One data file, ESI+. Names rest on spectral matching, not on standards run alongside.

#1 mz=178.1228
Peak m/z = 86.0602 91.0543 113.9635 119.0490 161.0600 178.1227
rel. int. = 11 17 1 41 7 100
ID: The ion is C11H16NO+. RT 46 s.
Possible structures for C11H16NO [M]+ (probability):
- trimethyl(phenacyl)azanium, C[N+](C)(C)CC(=O)c1ccccc1 (14%)
- (2-formylphenyl)methyl-trimethylazanium, C[N+](C)(C)Cc1ccccc1C=O (9%)
- trimethyl-(4-methylbenzoyl)azanium, Cc1ccc(C(=O)[N+](C)(C)C)cc1 (7%)
- [(E)-2-(4-hydroxyphenyl)ethenyl]-trimethylazanium, C[N+](C)(C)C=Cc1ccc(O)cc1 (6%)
- not listed (64%)

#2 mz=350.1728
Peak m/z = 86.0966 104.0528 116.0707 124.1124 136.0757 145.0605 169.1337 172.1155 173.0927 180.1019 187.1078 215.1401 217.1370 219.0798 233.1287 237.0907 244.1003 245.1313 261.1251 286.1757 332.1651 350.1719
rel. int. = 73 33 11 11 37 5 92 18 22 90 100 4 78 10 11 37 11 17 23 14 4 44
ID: C14H28N3O5S+; most likely C14H27N3O5S as [M+H]+. No structure assigned. RT 46 s.

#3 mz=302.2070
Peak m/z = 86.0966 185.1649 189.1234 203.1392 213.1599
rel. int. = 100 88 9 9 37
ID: Main product ions: 213.1599 C11H21N2O2+, 203.1392 C9H19N2O3+, 189.1234 C8H17N2O3+, 185.1649 C10H21N2O+, 86.0966 C5H12N+. C14H28N3O4+; most likely C14H27N3O4 as [M+H]+. No structure assigned. RT 47 s.
Possible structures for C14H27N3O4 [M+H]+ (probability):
- Leu-Val-Ala, CC(C)CC(N)C(=O)NC(C(=O)NC(C)C(=O)O)C(C)C (28%)
- Ile-Val-Ala, CCC(C)C(N)C(=O)NC(C(=O)NC(C)C(=O)O)C(C)C (12%)
- Val-Ile-Ala, CCC(C)C(NC(=O)C(N)C(C)C)C(=O)NC(C)C(=O)O (7%)
- not listed (53%)

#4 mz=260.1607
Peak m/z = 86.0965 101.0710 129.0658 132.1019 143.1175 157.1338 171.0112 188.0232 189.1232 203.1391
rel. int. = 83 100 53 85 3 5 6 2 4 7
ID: C11H22N3O4+; most likely C11H21N3O4 as [M+H]+. No structure assigned. Likely class: Carboxylic acids and derivatives. RT 48 s.

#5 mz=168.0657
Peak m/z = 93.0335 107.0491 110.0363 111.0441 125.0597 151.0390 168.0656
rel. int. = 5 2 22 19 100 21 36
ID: Main product ions: 151.0390 C8H7O3+, 125.0597 C7H9O2+, 111.0441 C6H7O2+, 93.0335 C6H5O+. The ion is C8H10NO3+. Likely class: Phenols. RT 49 s.

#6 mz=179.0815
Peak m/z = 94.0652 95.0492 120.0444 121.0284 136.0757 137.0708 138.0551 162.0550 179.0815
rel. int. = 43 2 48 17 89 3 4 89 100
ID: Fragment formulas: 162.0550 C9H8NO2+, 136.0757 C8H10NO+, 120.0444 C7H6NO+. The ion is C9H11N2O2+. Likely class: Benzene and substituted derivatives. RT 50 s.

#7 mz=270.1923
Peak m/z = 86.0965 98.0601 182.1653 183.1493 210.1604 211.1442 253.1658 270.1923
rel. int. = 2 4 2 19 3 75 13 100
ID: Main product ions: 211.1442 C11H19N2O2+, 183.1493 C10H19N2O+. The ion is C12H24N5O2+. Likely class: Carboxylic acids and derivatives. RT 51 s.

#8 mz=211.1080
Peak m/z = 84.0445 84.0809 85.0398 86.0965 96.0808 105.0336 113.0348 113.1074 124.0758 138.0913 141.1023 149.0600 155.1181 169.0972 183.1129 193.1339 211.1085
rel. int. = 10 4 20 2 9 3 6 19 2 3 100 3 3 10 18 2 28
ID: Peaks explained: 183.1129 C9H15N2O2+, 141.1023 C7H13N2O+, 113.1074 C6H13N2+, 85.0398 C3H5N2O+. The ion is C10H15N2O3+. Likely class: Carboxylic acids and derivatives. RT 51 s.
Possible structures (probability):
- CC(C)CC1NC(=O)C(CC(=O)O)NC1=O as [M+H-H2O]+ (25%)
- 1-acetyl-3-(2-methylpropylidene)piperazine-2,5-dione, CC(=O)N1CC(=O)NC(=CC(C)C)C1=O as [M+H]+ (8%)
- not listed (67%)

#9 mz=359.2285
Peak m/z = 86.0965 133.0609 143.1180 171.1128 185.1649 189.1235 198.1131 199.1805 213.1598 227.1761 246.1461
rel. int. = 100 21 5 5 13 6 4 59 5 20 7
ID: Fragment formulas: 199.1805 C11H23N2O+, 133.0609 C4H9N2O3+, 86.0965 C5H12N+. C16H31N4O5+; most likely C16H30N4O5 as [M+H]+. No structure assigned. RT 52 s.

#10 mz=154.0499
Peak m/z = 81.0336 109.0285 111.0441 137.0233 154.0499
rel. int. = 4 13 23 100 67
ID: The ion is C7H8NO3+. Likely class: Benzene and substituted derivatives. RT 54 s.

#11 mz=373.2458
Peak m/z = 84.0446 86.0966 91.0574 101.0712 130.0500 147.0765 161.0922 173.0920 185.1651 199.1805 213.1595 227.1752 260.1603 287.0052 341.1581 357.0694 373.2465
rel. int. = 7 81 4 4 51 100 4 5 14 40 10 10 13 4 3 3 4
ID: C17H33N4O5+; most likely C17H32N4O5 as [M+H]+. No structure assigned. RT 55 s.

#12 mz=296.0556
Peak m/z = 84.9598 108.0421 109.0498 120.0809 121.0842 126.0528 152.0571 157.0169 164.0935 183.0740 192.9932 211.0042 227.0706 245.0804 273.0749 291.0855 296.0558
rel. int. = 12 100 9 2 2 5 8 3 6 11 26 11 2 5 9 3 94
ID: Unassigned. RT 55 s.

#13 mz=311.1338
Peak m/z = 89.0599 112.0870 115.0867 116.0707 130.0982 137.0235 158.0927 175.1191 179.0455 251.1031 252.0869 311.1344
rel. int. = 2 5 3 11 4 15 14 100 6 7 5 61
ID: C13H19N4O5+; most likely C13H18N4O5 as [M+H]+. No structure assigned. Likely class: Carboxylic acids and derivatives. RT 57 s.

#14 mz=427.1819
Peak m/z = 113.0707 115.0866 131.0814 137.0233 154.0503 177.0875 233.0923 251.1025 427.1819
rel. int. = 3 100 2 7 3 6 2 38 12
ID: Main product ions: 251.1025 C12H15N2O4+, 115.0866 C5H11N2O+. C18H27N4O8+; most likely C18H26N4O8 as [M+H]+. No structure assigned. RT 58 s.
Possible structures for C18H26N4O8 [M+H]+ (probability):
- NCCCC(NC(=O)c1cccc(O)c1O)C(=O)NC(CCCN(O)C=O)C(=O)O (in silico) (20%)
- not listed (80%)

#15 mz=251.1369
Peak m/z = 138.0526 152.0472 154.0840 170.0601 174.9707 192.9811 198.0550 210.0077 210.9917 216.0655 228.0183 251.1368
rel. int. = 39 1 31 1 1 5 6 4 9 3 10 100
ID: C11H20N2NaO3+; most likely C11H20N2O3 as [M+Na]+. No structure assigned. Likely class: Carboxylic acids and derivatives. Another ion of the same compound would help confirm this. RT 58 s.

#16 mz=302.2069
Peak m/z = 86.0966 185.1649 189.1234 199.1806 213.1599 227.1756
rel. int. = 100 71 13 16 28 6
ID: C14H28N3O4+; most likely C14H27N3O4 as [M+H]+. No structure assigned. Likely class: Polypeptides. RT 59 s.

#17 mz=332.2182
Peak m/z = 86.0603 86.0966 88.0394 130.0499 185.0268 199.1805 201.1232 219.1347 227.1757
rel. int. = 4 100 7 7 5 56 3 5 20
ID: C15H30N3O5+; most likely C15H29N3O5 as [M+H]+. No structure assigned. Likely class: Polypeptides. RT 60 s.

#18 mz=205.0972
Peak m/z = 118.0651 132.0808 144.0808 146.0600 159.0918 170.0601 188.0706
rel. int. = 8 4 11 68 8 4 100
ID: Main product ions: 188.0706 C11H10NO2+, 146.0600 C9H8NO+. C11H12N2O2, seen as [M+H]+. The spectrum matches Tryptophan, NC(Cc1c[nH]c2ccccc12)C(=O)O (MSI level 2). Ambiguous: O=C(O)CNCc1c[nH]c2ccccc12 fits too. (Indoles and derivatives). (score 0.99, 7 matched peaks). RT 62 s.

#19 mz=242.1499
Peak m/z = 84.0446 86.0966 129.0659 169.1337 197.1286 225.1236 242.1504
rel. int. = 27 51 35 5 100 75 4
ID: The ion is C11H20N3O3+. RT 63 s.

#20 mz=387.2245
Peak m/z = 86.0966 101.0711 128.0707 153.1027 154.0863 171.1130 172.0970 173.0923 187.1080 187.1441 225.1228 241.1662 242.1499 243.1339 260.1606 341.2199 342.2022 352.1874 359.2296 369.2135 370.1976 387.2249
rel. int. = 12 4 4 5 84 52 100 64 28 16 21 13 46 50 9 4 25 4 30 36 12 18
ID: C17H31N4O6+; most likely C17H30N4O6 as [M+H]+. No structure assigned. RT 66 s.

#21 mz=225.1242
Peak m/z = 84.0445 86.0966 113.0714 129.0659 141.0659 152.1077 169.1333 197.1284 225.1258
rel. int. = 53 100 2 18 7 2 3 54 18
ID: Main product ions: 197.1284 C10H17N2O2+, 141.0659 C6H9N2O2+, 129.0659 C5H9N2O2+, 86.0966 C5H12N+, 84.0445 C4H6NO+. The ion is C11H17N2O3+. Likely class: Carboxylic acids and derivatives. RT 67 s.
Possible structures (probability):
- Pyroglutamylleucine, CC(C)CC(NC(=O)C1CCC(=O)N1)C(=O)O as [M+H-H2O]+ (14%)
- CC(C)CC1NC(=O)C(CCC(=O)O)NC1=O as [M+H-H2O]+ (13%)
- CC(C)CC1NC(=O)C2CC(=O)CN2C1=O as [M+H]+ (in silico) (3%)
- not listed (70%)

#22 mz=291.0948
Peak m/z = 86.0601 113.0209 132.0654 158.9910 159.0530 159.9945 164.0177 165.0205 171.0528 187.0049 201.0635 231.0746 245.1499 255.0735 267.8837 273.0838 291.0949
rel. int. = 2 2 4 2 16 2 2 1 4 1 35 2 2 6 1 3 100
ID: C12H16N2NaO5+; most likely C12H16N2O5 as [M+Na]+. No structure assigned. RT 68 s.

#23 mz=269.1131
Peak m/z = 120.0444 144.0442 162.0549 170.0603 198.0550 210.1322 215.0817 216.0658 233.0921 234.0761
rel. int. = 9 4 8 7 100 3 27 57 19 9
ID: C12H17N2O5+; most likely C12H16N2O5 as [M+H]+. No structure assigned. RT 71 s.
Possible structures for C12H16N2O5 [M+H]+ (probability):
- NC(=O)c1ccccc1NC1OCC(O)C(O)C1O (in silico) (10%)
- not listed (90%)

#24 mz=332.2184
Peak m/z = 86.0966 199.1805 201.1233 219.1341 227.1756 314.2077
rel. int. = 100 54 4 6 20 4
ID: C15H30N3O5+; most likely C15H29N3O5 as [M+H]+. No structure assigned. Likely class: Polypeptides. RT 72 s.

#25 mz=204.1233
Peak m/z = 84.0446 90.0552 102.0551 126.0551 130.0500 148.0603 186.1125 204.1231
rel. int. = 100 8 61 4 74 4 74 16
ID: The ion is C9H18NO4+. Likely class: Carboxylic acids and derivatives. RT 72 s.

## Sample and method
Organism: Amycolatopsis
Mass spectrometer: Q-Exactive
Study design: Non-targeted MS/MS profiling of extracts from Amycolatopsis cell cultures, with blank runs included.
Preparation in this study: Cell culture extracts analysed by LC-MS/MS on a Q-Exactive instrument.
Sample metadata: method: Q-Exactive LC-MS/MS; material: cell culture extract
Study: Amycolatopsis Extracts
Tags: Amycolatopsis, LC-MS/MS, extracts
